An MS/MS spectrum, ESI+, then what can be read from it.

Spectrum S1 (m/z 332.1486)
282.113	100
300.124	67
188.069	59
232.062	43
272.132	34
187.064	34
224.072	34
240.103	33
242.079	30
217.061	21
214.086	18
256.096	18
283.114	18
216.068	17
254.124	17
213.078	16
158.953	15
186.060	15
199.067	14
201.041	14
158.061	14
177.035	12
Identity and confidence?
The ion is C18H22NO5+. Estimated probability 0.97. Observed at 180 s.

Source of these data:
Mass spectrometer: Maxis II HD Bruker q-TOF
Run type: standard
Study: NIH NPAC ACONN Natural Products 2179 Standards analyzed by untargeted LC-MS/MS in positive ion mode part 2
